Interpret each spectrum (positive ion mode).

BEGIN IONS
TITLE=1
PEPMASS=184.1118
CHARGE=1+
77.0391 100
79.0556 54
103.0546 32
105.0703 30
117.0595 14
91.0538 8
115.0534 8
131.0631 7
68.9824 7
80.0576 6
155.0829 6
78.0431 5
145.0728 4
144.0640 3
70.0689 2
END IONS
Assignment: Composition C13H14N+; not identified further. (p = 0.99). Retention time: 0.9 min.
Annotated peaks: 77.0391 C6H5+; 79.0556 C6H7+; 91.0538 C7H7+ loss of C6H7N; 103.0546 C8H7+ loss of C5H7N; 105.0703 C8H9+ loss of C5H5N; 115.0534 C9H7+ loss of C4H7N

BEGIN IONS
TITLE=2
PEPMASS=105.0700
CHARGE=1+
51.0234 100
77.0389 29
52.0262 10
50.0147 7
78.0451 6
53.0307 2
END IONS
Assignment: Composition C8H9+; not identified further. (p = 1.00). Retention time: 0.6 min.
Annotated peaks: 51.0234 C4H3+ loss of C4H6; 77.0389 C6H5+ loss of C2H4

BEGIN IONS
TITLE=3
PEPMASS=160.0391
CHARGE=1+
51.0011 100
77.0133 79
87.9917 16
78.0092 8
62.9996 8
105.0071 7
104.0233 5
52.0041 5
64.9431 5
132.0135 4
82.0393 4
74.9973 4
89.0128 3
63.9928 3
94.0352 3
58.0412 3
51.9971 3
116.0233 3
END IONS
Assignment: No annotation. Retention time: 0.8 min.

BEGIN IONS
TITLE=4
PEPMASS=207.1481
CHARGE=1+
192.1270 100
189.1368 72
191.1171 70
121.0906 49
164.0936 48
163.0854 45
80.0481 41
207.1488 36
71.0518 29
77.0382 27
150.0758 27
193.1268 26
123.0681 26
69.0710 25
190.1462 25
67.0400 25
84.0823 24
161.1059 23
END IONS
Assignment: C12H19N2O+; most likely C12H18N2O as [M+H]+. No structure assigned. (p = 0.80). Retention time: 0.9 min.
Annotated peaks: 69.0710 C5H9+; 77.0382 C6H5+; 80.0481 C5H6N+; 161.1059 C10H13N2+ loss of C2H6O; 163.0854 C9H11N2O+ loss of C3H8; 189.1368 C12H17N2+ loss of H2O; 191.1171 C11H15N2O+ loss of CH4; 207.1488 C12H19N2O+ (precursor)
Ranked candidates for C12H18N2O [M+H]+: Agrocybenine, CC1=C2NC(C)(C)CC2=NC(C)(C)C1=O 0.20; Monarubin A, C=C(CC)c1cnc(CC(C)C)c(=O)[nH]1 0.03; not listed 0.77

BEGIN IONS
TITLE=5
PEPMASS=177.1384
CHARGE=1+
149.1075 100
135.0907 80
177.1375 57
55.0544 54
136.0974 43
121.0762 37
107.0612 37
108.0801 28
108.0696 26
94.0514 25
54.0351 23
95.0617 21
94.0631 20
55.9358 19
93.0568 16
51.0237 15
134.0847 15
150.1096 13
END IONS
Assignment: C11H17N2+; most likely C11H16N2 as [M+H]+. No structure assigned. (p = 0.93). Retention time: 0.7 min.
Annotated peaks: 51.0237 C4H3+; 54.0351 C3H4N+; 55.0544 C4H7+; 95.0617 C5H7N2+ loss of C6H10; 107.0612 C6H7N2+ loss of C5H10; 108.0801 C7H10N+ loss of C4H7N; 121.0762 C7H9N2+ loss of C4H8; 135.0907 C8H11N2+ loss of C3H6; 149.1075 C9H13N2+ loss of C2H4; 177.1375 C11H17N2+ (precursor)
Ranked candidates for C11H16N2 [M+H]+: 1,2,3,4,6,7,8,9-octahydropyrido[1,2-a]benzimidazole, C1CCc2c(nc3n2CCCC3)C1 0.21; not listed 0.79

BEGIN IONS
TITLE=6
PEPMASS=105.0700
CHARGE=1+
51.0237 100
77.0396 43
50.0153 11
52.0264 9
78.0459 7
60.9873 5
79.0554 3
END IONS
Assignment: Composition C8H9+; not identified further. (p = 1.00). Retention time: 0.7 min.
Annotated peaks: 51.0237 C4H3+ loss of C4H6; 77.0396 C6H5+ loss of C2H4

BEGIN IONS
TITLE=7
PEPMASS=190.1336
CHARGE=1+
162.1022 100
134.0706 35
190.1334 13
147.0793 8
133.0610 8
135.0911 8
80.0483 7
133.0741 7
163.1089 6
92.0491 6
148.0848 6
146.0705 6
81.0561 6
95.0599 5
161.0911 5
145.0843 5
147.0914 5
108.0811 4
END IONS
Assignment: C11H16N3+; most likely C11H15N3 as [M+H]+. No structure assigned. (p = 0.83). Retention time: 0.8 min.
Annotated peaks: 80.0483 C5H6N+; 92.0491 C6H6N+ loss of C5H10N2; 95.0599 C5H7N2+ loss of C6H9N; 108.0811 C7H10N+ loss of C4H6N2; 134.0706 C7H8N3+ loss of C4H8; 135.0911 C8H11N2+ loss of C3H5N; 146.0705 C8H8N3+ loss of C3H8; 147.0914 C9H11N2+ loss of C2H5N; 162.1022 C9H12N3+ loss of C2H4; 190.1334 C11H16N3+ (precursor)

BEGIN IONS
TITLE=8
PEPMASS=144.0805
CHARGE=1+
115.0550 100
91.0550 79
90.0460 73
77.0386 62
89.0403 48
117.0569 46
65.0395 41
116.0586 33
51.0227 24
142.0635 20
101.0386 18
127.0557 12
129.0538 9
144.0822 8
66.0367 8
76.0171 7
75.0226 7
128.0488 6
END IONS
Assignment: Composition C10H10N+; not identified further. (p = 1.00). Retention time: 0.8 min.
Annotated peaks: 51.0227 C4H3+ loss of C6H7N; 65.0395 C5H5+ loss of C5H5N; 77.0386 C6H5+ loss of C4H5N; 91.0550 C7H7+ loss of C3H3N; 101.0386 C8H5+ loss of C2H5N; 115.0550 C9H7+ loss of CH3N; 128.0488 C9H6N+ loss of CH4; 144.0822 C10H10N+ (precursor)

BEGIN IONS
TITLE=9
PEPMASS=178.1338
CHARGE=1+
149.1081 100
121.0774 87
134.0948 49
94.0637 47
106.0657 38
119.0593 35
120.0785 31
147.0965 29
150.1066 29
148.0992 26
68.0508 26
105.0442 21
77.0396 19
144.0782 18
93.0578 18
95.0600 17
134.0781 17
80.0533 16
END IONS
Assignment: C10H16N3+; most likely C10H15N3 as [M+H]+. No structure assigned. (p = 0.92). Retention time: 0.8 min.
Annotated peaks: 68.0508 C4H6N+; 77.0396 C6H5+; 94.0637 C6H8N+ loss of C4H8N2; 95.0600 C5H7N2+ loss of C5H9N; 105.0442 C6H5N2+ loss of C4H11N; 106.0657 C7H8N+ loss of C3H8N2; 119.0593 C7H7N2+ loss of C3H9N; 121.0774 C7H9N2+ loss of C3H7N; 134.0948 C9H12N+ loss of CH4N2; 149.1081 C9H13N2+ loss of CH3N

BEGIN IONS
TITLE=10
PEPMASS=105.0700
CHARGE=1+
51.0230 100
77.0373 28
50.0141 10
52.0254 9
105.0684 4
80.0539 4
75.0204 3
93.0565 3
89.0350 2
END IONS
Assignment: Composition C8H9+; not identified further. (p = 1.00). Retention time: 0.7 min.
Annotated peaks: 51.0230 C4H3+ loss of C4H6; 77.0373 C6H5+ loss of C2H4; 105.0684 C8H9+ (precursor)

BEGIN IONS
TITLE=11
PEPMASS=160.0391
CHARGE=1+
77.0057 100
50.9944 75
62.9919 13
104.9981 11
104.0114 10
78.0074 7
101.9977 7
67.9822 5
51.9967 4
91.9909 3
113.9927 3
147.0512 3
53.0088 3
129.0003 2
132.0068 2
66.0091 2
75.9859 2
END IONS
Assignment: Unassigned. Retention time: 0.8 min.

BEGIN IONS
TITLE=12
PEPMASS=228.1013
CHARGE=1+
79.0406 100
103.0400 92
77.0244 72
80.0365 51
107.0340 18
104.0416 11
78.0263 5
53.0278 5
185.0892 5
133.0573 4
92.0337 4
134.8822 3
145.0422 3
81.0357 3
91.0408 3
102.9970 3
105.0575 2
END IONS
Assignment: Unassigned. Retention time: 0.9 min.

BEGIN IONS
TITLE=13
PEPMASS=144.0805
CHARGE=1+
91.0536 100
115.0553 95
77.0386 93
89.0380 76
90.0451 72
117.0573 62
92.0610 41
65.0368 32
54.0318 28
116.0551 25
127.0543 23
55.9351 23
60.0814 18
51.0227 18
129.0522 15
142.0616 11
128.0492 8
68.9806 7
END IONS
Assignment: Composition C10H10N+; not identified further. (p = 1.00). Retention time: 0.8 min.
Annotated peaks: 51.0227 C4H3+ loss of C6H7N; 77.0386 C6H5+ loss of C4H5N; 89.0380 C7H5+ loss of C3H5N; 91.0536 C7H7+ loss of C3H3N; 115.0553 C9H7+ loss of CH3N; 127.0543 C10H7+ loss of NH3; 128.0492 C9H6N+ loss of CH4

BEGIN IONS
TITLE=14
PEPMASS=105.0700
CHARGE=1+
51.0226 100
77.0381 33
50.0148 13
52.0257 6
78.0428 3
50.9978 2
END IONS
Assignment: Composition C8H9+; not identified further. (p = 1.00). Retention time: 0.7 min.
Annotated peaks: 51.0226 C4H3+ loss of C4H6; 77.0381 C6H5+ loss of C2H4

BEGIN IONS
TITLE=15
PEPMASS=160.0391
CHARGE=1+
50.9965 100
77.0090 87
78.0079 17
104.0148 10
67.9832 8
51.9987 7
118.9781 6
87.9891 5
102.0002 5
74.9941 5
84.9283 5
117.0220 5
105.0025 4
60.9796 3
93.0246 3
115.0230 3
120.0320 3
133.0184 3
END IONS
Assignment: Unassigned. Retention time: 0.8 min.

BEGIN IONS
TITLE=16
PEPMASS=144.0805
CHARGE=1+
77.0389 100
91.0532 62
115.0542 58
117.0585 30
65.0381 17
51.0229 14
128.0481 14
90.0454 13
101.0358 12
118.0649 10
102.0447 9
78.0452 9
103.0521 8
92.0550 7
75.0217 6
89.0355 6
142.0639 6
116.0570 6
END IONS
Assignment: Composition C10H10N+; not identified further. (p = 1.00). Retention time: 1.0 min.
Annotated peaks: 51.0229 C4H3+ loss of C6H7N; 65.0381 C5H5+ loss of C5H5N; 77.0389 C6H5+ loss of C4H5N; 91.0532 C7H7+ loss of C3H3N; 115.0542 C9H7+ loss of CH3N; 118.0649 C8H8N+ loss of C2H2; 128.0481 C9H6N+ loss of CH4

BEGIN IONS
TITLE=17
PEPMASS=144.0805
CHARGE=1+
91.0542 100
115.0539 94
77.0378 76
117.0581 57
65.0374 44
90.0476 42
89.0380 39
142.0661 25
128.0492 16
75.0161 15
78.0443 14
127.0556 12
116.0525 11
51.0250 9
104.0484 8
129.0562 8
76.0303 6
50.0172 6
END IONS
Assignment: Composition C10H10N+; not identified further. (p = 1.00). Retention time: 0.8 min.
Annotated peaks: 65.0374 C5H5+ loss of C5H5N; 77.0378 C6H5+ loss of C4H5N; 89.0380 C7H5+ loss of C3H5N; 91.0542 C7H7+ loss of C3H3N; 104.0484 C7H6N+ loss of C3H4; 115.0539 C9H7+ loss of CH3N; 127.0556 C10H7+ loss of NH3; 128.0492 C9H6N+ loss of CH4

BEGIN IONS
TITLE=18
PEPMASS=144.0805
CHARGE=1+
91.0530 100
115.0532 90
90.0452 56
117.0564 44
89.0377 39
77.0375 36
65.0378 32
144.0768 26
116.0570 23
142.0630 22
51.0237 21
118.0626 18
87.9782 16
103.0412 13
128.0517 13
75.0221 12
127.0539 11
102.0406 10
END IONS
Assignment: Composition C10H10N+; not identified further. (p = 0.92). Retention time: 0.8 min.
Annotated peaks: 51.0237 C4H3+ loss of C6H7N; 65.0378 C5H5+ loss of C5H5N; 77.0375 C6H5+ loss of C4H5N; 89.0377 C7H5+ loss of C3H5N; 91.0530 C7H7+ loss of C3H3N; 115.0532 C9H7+ loss of CH3N; 127.0539 C10H7+ loss of NH3

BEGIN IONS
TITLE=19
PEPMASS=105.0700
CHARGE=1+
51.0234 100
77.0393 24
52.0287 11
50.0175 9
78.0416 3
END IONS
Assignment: Composition C8H9+; not identified further. (p = 1.00). Retention time: 0.7 min.
Annotated peaks: 51.0234 C4H3+ loss of C4H6; 77.0393 C6H5+ loss of C2H4

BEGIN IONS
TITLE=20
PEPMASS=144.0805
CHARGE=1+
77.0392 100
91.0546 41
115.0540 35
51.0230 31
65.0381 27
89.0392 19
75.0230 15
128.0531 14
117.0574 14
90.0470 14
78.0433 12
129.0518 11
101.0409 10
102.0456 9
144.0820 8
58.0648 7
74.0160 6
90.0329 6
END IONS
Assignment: Composition C10H10N+; not identified further. (p = 1.00). Retention time: 1.0 min.
Annotated peaks: 51.0230 C4H3+ loss of C6H7N; 65.0381 C5H5+ loss of C5H5N; 77.0392 C6H5+ loss of C4H5N; 89.0392 C7H5+ loss of C3H5N; 90.0329 C6H4N+ loss of C4H6; 91.0546 C7H7+ loss of C3H3N; 115.0540 C9H7+ loss of CH3N; 144.0820 C10H10N+ (precursor)

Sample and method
Organism listed for the study: Marine sponges, algae and tunicates
Preparation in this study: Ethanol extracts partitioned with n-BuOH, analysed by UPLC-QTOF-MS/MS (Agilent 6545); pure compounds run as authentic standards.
Study design: The study prioritised one sponge extract containing a new alkaloid family.
Extract: n-BuOH partition of EtOH extract
Material: marine sponge n-BuOH extract
Method: UPLC-QTOF MS/MS, Agilent 6545
Title: Marine Specimens Lab
